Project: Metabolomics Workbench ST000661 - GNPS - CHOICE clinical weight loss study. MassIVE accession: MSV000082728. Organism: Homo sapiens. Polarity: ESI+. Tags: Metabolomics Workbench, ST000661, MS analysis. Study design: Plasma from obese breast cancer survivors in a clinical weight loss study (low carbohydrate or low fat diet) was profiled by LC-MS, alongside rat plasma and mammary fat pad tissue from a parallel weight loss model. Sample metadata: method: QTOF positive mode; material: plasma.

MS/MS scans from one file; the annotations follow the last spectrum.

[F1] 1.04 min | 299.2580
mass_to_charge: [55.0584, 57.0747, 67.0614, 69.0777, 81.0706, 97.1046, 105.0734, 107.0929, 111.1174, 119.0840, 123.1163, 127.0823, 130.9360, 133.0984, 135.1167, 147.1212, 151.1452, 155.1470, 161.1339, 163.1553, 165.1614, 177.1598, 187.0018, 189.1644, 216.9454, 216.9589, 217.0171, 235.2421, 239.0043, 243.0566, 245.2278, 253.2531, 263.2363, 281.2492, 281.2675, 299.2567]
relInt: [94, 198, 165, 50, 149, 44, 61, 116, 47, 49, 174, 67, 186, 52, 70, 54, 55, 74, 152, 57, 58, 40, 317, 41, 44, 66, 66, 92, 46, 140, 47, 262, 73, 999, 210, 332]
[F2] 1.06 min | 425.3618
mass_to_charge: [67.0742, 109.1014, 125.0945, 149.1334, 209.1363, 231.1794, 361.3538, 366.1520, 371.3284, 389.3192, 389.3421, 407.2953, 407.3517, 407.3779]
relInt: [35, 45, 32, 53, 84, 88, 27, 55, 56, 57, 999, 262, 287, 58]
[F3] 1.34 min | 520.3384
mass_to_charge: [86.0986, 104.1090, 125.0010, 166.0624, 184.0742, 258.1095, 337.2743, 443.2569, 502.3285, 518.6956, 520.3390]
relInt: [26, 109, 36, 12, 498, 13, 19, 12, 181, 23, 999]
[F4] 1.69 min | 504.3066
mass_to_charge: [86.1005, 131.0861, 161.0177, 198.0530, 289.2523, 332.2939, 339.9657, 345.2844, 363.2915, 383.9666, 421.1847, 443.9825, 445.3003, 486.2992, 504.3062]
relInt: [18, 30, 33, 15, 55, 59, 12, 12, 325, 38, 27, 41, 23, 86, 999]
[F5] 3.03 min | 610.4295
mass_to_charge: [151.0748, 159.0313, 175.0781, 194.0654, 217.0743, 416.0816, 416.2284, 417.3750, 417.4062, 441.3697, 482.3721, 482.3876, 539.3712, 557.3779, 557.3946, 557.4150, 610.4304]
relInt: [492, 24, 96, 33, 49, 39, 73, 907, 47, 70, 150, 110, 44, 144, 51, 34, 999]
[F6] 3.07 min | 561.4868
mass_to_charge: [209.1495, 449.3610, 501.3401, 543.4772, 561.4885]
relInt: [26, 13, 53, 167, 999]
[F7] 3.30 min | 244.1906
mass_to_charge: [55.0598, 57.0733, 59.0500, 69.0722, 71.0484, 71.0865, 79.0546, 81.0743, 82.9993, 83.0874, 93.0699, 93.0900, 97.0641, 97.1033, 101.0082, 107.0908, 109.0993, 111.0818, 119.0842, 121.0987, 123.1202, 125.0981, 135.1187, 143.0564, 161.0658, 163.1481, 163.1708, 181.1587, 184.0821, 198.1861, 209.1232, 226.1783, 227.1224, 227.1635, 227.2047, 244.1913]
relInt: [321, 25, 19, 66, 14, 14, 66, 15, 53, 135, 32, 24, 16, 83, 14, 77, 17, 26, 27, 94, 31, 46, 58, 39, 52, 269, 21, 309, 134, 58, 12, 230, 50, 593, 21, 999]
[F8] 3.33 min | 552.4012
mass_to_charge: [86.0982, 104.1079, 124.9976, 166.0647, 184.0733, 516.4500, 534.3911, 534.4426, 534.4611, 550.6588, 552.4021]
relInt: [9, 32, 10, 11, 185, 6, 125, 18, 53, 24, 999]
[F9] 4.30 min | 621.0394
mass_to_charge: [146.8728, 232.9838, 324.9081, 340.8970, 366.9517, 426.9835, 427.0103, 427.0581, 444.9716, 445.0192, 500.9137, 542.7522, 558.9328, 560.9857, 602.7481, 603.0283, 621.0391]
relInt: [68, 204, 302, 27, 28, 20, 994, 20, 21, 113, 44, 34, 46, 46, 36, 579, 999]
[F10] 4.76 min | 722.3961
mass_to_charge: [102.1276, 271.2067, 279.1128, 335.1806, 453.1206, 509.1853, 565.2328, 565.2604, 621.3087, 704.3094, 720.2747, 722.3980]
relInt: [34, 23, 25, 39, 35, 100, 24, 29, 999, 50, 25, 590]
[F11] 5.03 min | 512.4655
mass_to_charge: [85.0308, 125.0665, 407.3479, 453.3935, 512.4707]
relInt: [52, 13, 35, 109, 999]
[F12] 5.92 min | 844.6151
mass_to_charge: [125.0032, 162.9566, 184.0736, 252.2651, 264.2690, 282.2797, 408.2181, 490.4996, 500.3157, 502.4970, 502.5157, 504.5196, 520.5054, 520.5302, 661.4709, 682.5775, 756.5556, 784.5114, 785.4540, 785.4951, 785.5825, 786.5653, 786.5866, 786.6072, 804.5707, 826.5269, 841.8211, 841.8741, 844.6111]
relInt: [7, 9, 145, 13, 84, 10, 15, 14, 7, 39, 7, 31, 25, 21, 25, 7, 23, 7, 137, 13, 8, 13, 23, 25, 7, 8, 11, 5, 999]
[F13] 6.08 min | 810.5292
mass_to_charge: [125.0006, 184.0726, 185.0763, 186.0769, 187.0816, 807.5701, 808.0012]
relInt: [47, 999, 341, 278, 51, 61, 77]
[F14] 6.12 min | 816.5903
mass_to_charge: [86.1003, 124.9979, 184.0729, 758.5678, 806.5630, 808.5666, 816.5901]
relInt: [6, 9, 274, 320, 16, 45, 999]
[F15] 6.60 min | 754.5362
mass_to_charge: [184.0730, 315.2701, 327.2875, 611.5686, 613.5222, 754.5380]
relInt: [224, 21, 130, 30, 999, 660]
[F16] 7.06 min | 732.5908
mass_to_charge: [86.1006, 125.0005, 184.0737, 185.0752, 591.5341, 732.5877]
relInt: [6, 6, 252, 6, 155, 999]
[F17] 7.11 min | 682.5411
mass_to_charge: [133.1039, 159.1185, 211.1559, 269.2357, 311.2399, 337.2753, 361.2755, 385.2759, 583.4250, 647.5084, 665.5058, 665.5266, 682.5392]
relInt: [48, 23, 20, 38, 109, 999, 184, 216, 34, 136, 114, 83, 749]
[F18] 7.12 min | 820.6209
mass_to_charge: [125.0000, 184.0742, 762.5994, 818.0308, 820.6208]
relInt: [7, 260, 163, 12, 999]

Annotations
F1 (299.2580): Ion formula C18H35O3+; adduct and structure open.
Chance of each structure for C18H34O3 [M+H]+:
- 10-Oxooctadecanoic acid, CCCCCCCCC(=O)CCCCCCCCC(=O)O 0.19
- 12-Oxooctadecanoic acid, CCCCCCC(=O)CCCCCCCCCCC(=O)O 0.10
- 9-Oxooctadecanoic acid, CCCCCCCCCC(=O)CCCCCCCC(=O)O 0.04
- 11-Oxooctadecanoic acid, CCCCCCCC(=O)CCCCCCCCCC(=O)O 0.04
- none of these 0.63
Annotated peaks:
- 299.2567 = C18H35O3+ (precursor)
- 281.2492 = C18H33O2+ (loss of H2O)
- 263.2363 = C18H31O+ (loss of 2 H2O)
- 253.2531 = C17H33O+ (loss of CH2O2)
- 245.2278 = C18H29+ (loss of 3 H2O)
- 235.2421 = C17H31+ (loss of CH2O2 + H2O)
- 135.1167 = C10H15+
- 123.1163 = C9H15+
- 111.1174 = C8H15+
- 81.0706 = C6H9+
F2 (425.3618): Ion formula C26H49O4+; adduct and structure open.
Annotated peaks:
- 407.3517 = C26H47O3+ (loss of H2O)
- 389.3421 = C26H45O2+ (loss of 2 H2O)
- 149.1334 = C11H17+
- 109.1014 = C8H13+
F3 (520.3384): Ion formula C26H51NO7P+; adduct and structure open. Class: Glycerophospholipids.
Annotated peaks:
- 520.3390 = C26H51NO7P+ (precursor)
- 502.3285 = C26H49NO6P+ (loss of H2O)
- 184.0742 = C5H15NO4P+
- 125.0010 = C2H6O4P+
F4 (504.3066): Lipid: LPE 20:3 (C25H46NO7P, [M+H]+).
Annotated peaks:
- 504.3062 = C25H47NO7P+ (precursor)
- 486.2992 = C25H45NO6P+ (loss of H2O)
- 363.2915 = C23H39O3+
- 332.2939 = C22H38NO+
- 289.2523 = C20H33O+
- 198.0530 = C5H13NO5P+
- 131.0861 = C10H11+
F5 (610.4295): Likely formula C34H56O8 ([M+NH4]+, ion C34H60NO8+). Class: Prenol lipids.
Chance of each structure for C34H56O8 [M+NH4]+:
- Cc1c(OC2OC(C(=O)O)C(O)C(O)C2O)cc2c(c1C)OC(C)(CCCC(C)CCCC(C)CCCC(C)C)CC2 (in silico) 0.19
- none of these 0.81
Annotated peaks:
- 610.4304 = C34H60NO8+ (precursor)
- 539.3712 = C34H51O5+ (loss of H9NO3)
- 417.3750 = C28H49O2+
- 416.2284 = C20H34NO8+
- 151.0748 = C9H11O2+
F6 (561.4868): Ion formula C36H65O4+; adduct and structure open.
Annotated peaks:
- 561.4885 = C36H65O4+ (precursor)
- 543.4772 = C36H63O3+ (loss of H2O)
- 449.3610 = C28H49O4+
F7 (244.1906): Ion formula C13H26NO3+; adduct and structure open. This ion alone may not settle the call.
Annotated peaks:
- 244.1913 = C13H26NO3+ (precursor)
- 227.1635 = C13H23O3+ (loss of NH3)
- 198.1861 = C12H24NO+ (loss of CH2O2)
- 181.1587 = C12H21O+ (loss of CH5NO2)
- 163.1481 = C12H19+ (loss of CH7NO3)
- 93.0699 = C7H9+
- 79.0546 = C6H7+
F8 (552.4012): Lipid: LPC 20:0 (C28H58NO7P, [M+H]+).
Annotated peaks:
- 552.4021 = C28H59NO7P+ (precursor)
- 534.3911 = C28H57NO6P+ (loss of H2O)
- 184.0733 = C5H15NO4P+
- 166.0647 = C12H8N+
- 104.1079 = C5H14NO+
F9 (621.0394): Best formula C17H20BrF3N6O11 as [M+H]+; not identified further.
Annotated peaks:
- 621.0391 = C17H21BrF3N6O11+ (precursor)
- 603.0283 = C17H19BrF3N6O10+ (loss of H2O)
- 560.9857 = C14H13BrF3N6O10+ (loss of C3H8O)
F10 (722.3961): Formula only (level 4): C40H48FN9O3, [M+H]+.
Annotated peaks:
- 722.3980 = C40H49FN9O3+ (precursor)
- 621.3087 = C35H38FN8O2+
- 509.1853 = C27H22FN8O2+
F11 (512.4655): Ion formula C31H62NO4+; adduct and structure open.
Annotated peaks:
- 512.4707 = C31H62NO4+ (precursor)
- 453.3935 = C28H53O4+ (loss of C3H9N)
F12 (844.6151): ether phosphatidylcholine; PC O-42:8; C50H86NO7P; [M+H]+.
Annotated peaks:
- 785.5825 = C48H82O6P+ (loss of C2H5NO)
- 502.4970 = C34H64NO+
- 500.3157 = C26H47NO6P+
- 490.4996 = C33H64NO+
- 408.2181 = C25H30NO4+
- 282.2797 = C18H36NO+
- 264.2690 = C18H34N+
- 184.0736 = C5H15NO4P+
F13 (810.5292): Ion formula C44H77NO10P+; adduct and structure open. Class: Glycerophospholipids.
Chance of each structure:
- CCCCCCCCCCCCCCCC(=O)OCC(COP(=O)([O-])OCC[N+](C)(C)C)OC(=O)CCCC=CCC1C=CC(=O)C1=CC1OC1CCCCC as [M+H]+ 0.10
- CCCCCC(=O)C=CC=CCCCCCCCC(=O)OCC(COP(=O)(O)OCC[N+](C)(C)C)OC(=O)CCCCCCCCc1oc(CCC)c(C)c1C as [M+H]+ 0.09
- CCC=CCC(O)C=CC=CCCCCCCCC(=O)OC(COC(=O)CCCCCCCCc1oc(CCC)c(C)c1C)COP(=O)(O)OCC[N+](C)(C)C as [M+H]+ 0.07
- CCC=CCC=CC=CC(O)CCCCCCCC(=O)OC(COC(=O)CCCCCCCCc1oc(CCC)c(C)c1C)COP(=O)(O)OCC[N+](C)(C)C as [M+H]+ 0.07
- CCCCCC=CC=CC(=O)CCCCCCCC(=O)OCC(COP(=O)(O)OCC[N+](C)(C)C)OC(=O)CCCCCCCCc1oc(CCC)c(C)c1C as [M+H]+ 0.07
- none of these 0.60
Annotated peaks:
- 184.0726 = C5H15NO4P+
- 125.0006 = C2H6O4P+
F14 (816.5903): Lipid: PC O-40:8 (C48H82NO7P, [M+H]+). Only the total of carbons and double bonds is known.
Annotated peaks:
- 816.5901 = C48H83NO7P+ (precursor)
- 184.0729 = C5H15NO4P+
F15 (754.5362): Ion formula C42H77NO8P+; adduct and structure open. Class: Glycerophospholipids.
Annotated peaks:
- 754.5380 = C42H77NO8P+ (precursor)
- 613.5222 = C40H69O4+
- 184.0730 = C5H15NO4P+
F16 (732.5908): [M+H]+ of PC O-33:1, C41H82NO7P (rule-based lipid annotation).
Annotated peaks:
- 732.5877 = C41H83NO7P+ (precursor)
- 591.5341 = C38H71O4+
- 184.0737 = C5H15NO4P+
F17 (682.5411): [M+NH4]+ of DG 40:8, C43H68O5 (rule-based lipid annotation).
Annotated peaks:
- 682.5392 = C43H72NO5+ (precursor)
- 385.2759 = C25H37O3+
- 361.2755 = C23H37O3+
- 337.2753 = C21H37O3+
F18 (820.6209): Likely formula C48H86NO7P ([M+H]+, ion C48H87NO7P+).
Annotated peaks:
- 820.6208 = C48H87NO7P+ (precursor)
- 184.0742 = C5H15NO4P+
